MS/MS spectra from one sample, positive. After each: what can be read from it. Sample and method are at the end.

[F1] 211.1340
# minor
93.0658, 105.0715, 131.0853 [C10H11+], 135.1125, 137.0643, 143.9921, 148.1182, 149.1358, 154.0105, 155.0693 [C8H11O3+], 175.1118 [C12H15O+], 177.0288, 194.1234
# major
133.1025 [C10H13+], 147.1162 [C11H15+], 151.1160, 193.1222 [C12H17O2+], 211.1344 [precursor]
Identity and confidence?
The ion is C12H19O3+. Estimated probability 1.00. RT = 150 s.
Possible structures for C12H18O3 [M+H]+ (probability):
- 0.10 Jasmonic acid, CCC=CCC1C(=O)CCC1CC(=O)O
- 0.04 Botryosphaerinone, CCC=CCC1CC(=O)CC1CC(=O)O
- 0.86 none of these

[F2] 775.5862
# minor
359.2964 [C24H39O2+], 360.2936, 401.2975, 415.2530, 433.2611 [C25H37O6+], 434.2648, 451.2779, 557.4078, 755.5378, 756.5340
# major
399.2907 [C26H39O3+], 400.2946
What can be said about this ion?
The ion is C48H80NaO6+. Likely class: Steroids and steroid derivatives. Estimated probability 1.00. RT = 369 s

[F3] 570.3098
# minor
161.1349 [C9H21S+], 236.0559 [C11H10NO5+], 255.2086, 383.2949 [C26H39O2+], 384.2848, 412.3192 [C27H42NO2+], 413.3322, 431.3286, 473.3523, 491.3623, 492.3687, 511.2872
# major
273.2208 [C19H29O+], 430.3350, 472.3403 [C29H46NO4+], 490.3528 [C29H48NO5+], 510.2950, 570.3076 [precursor]
Annotation?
Likely formula C29H47NO8S ([M+H]+, ion C29H48NO8S+). Likely class: Steroids and steroid derivatives. Estimated probability 0.90. RT = 245 s

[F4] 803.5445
# minor
415.2753, 605.4000 [C33H58NaO8+], 605.9031, 803.5441 [precursor]
# major
413.2684, 414.2716
Best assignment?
The ion is C48H76NaO8+. Likely class: Steroids and steroid derivatives. Estimated probability 1.00. RT = 298 s

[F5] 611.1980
# minor
85.0301, 129.0544 [C6H9O3+], 147.0653 [C6H11O4+], 305.0978 [C23H13O+], 345.0930, 365.1372 [C22H21O5+], 384.7864, 413.1251 [C22H21O8+], 431.1447, 449.1556, 465.1427 [C22H25O11+], 488.1937, 590.2883, 609.3647
# major
153.0191 [C7H5O4+], 177.0565, 303.0865 [C16H15O6+], 304.0896
Which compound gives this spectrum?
Hesperidin, COc1ccc(C2CC(=O)c3c(O)cc(OC4OC(COC5OC(C)C(O)C(O)C5O)C(O)C(O)C4O)cc3O2)cc1O or a close isomer (C28H34O15, [M+H]+). Estimated probability 0.95. RT = 181 s.
Possible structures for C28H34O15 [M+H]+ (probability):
- 0.46 Hesperidin, COc1ccc(C2CC(=O)c3c(O)cc(OC4OC(COC5OC(C)C(O)C(O)C5O)C(O)C(O)C4O)cc3O2)cc1O
- 0.17 Neohesperidin, COc1ccc(C2CC(=O)c3c(O)cc(OC4OC(CO)C(O)C(O)C4OC4OC(C)C(O)C(O)C4O)cc3O2)cc1O
- 0.04 COc1cc(C2CC(=O)c3c(O)cc(OC4OC(CO)C(O)C(O)C4OC4OC(C)C(O)C(O)C4O)cc3O2)ccc1O
- 0.04 Clematin, COc1cc(C2CC(=O)c3c(O)cc(OC4OC(COC5OC(C)C(O)C(O)C5O)C(O)C(O)C4O)cc3O2)ccc1O
- 0.03 COc1ccc(C=CC(=O)c2c(O)cc(OC3OC(CO)C(O)C(O)C3OC3OC(C)C(O)C(O)C3O)cc2O)cc1O
- 0.26 none of these

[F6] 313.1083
# minor
107.0467, 149.0603 [C9H9O2+], 179.0866 [C14H11+], 183.0820, 207.0823, 210.0707, 211.0740, 219.0838, 221.0976 [C16H13O+], 225.0912 [C15H13O2+], 249.0920 [C17H13O2+], 253.0895, 268.1049, 277.0801, 296.1024, 313.1112
# major
267.1019 [C17H15O3+], 295.0978 [C18H15O4+]
What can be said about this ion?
Likely formula C18H16O5 ([M+H]+, ion C18H17O5+). Estimated probability 0.86. RT = 187 s

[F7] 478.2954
# minor
116.0104, 153.0083, 165.0938, 338.2547, 338.2785, 339.2827, 348.0693, 350.6647, 403.6844, 433.2340 [C21H38O7P+], 460.2818 [C23H43NO6P+], 461.2843, 475.2949
# major
184.0755 [C12H10NO+], 306.2835, 337.2764 [C21H37O3+], 476.2740, 478.2979 [precursor]
Annotation?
Precursor ion composition C23H45NO7P+; no structure assigned. RT = 340 s

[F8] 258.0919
# minor
85.0766 [C4H9N2+], 92.0504 [C6H6N+], 108.0459, 157.0158, 173.0440, 214.0668
# major
103.0878 [C4H11N2O+], 156.0122 [C6H6NO2S+], 258.0931 [precursor]
Which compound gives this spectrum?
Likely formula C10H15N3O3S ([M+H]+, ion C10H16N3O3S+). Likely class: Benzene and substituted derivatives. Estimated probability 0.98. RT = 34 s

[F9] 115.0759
# minor
90.9471, 93.0343, 97.9083
# major
97.0661 [C6H9O+], 115.0756 [precursor]
Identity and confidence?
Likely formula C6H10O2 ([M+H]+, ion C6H11O2+). Estimated probability 0.91. RT = 46 s.
Possible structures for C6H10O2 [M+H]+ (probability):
- 0.13 Caprolactone, O=C1CCCCCO1
- 0.06 Cyclopentanecarboxylic acid, O=C(O)C1CCCC1
- 0.81 none of these

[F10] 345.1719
# minor
150.0934, 152.9394, 169.1013 [C13H13+], 180.0903, 183.1168 [C14H15+], 197.1306, 199.1523, 229.1232 [C15H17O2+], 244.1880, 258.9982, 272.1797, 300.1722, 321.9924, 332.1400, 334.1539
# major
225.1660, 271.1709 [C18H23O2+], 299.1642 [C19H23O3+]
Best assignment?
The ion is C20H25O5+. Likely class: Prenol lipids. Estimated probability 0.94. RT = 249 s

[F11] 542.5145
# minor
200.9514, 240.2700 [C16H34N+], 253.2735, 254.2521, 271.2813, 272.2586 [C16H34NO2+], 273.2648, 312.2546, 336.9268, 506.4992, 507.4942, 526.5020, 540.5352
# major
252.2681 [C17H34N+], 270.2794 [C17H36NO+], 524.5054 [C33H66NO3+], 525.5149, 542.5172 [precursor]
What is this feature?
Likely formula C33H67NO4 ([M+H]+, ion C33H68NO4+). Likely class: Sphingolipids. Estimated probability 0.97. RT = 558 s

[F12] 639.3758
# minor
164.0727, 180.1010, 225.1390 [C15H17N2+], 231.1163 [C18H15+], 257.1298 [C15H17N2O2+], 301.1596 [C22H21O+], 329.1490 [C18H21N2O4+], 343.1648 [C19H23N2O4+], 345.1787, 470.2621 [C26H36N3O5+], 595.3408, 637.3204
# major
344.1754 [C22H22N3O+], 468.2513 [C26H34N3O5+], 469.2515, 593.3353 [C33H45N4O6+], 594.3363, 639.3741 [precursor]
What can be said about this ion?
Likely formula C35H50N4O7 ([M+H]+, ion C35H51N4O7+). Likely class: Tetrapyrroles and derivatives. Estimated probability 0.91. RT = 225 s

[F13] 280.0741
# minor
95.0216 [C2H4N2NaO+], 105.0605, 111.0945, 159.0607, 186.0403, 186.1234, 198.0232 [C8H8NO3S+], 203.1867, 233.9455, 237.0377, 238.0512, 252.1227, 261.0808, 261.1162, 262.0303, 262.1107
# major
236.0449 [C8H11N3NaO2S+], 280.0736 [precursor]
What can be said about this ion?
Likely formula C10H15N3O3S ([M+Na]+, ion C10H15N3NaO3S+). Likely class: Benzene and substituted derivatives. Another ion of the same compound would help confirm this. Estimated probability 0.92. RT = 35 s

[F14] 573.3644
# minor
151.1149, 179.1082, 193.1258, 205.1612, 233.1532 [C15H21O2+], 251.1632 [C15H23O3+], 270.1797
# major
269.1759 [C15H25O4+]
Annotation?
The ion is C30H53O10+. Estimated probability 0.95. RT = 132 s

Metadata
Sample origin: Homo sapiens
MS platform: impact
Sample metadata: extract: ethanol-water (9:1); time: day 24; clinical group: healthy; material: feces; method: C18 reverse phase, ESI positive, Maxis Impact HD
Data set: Malawi Legume Study
Keywords: Stool, metabolomics
Accession: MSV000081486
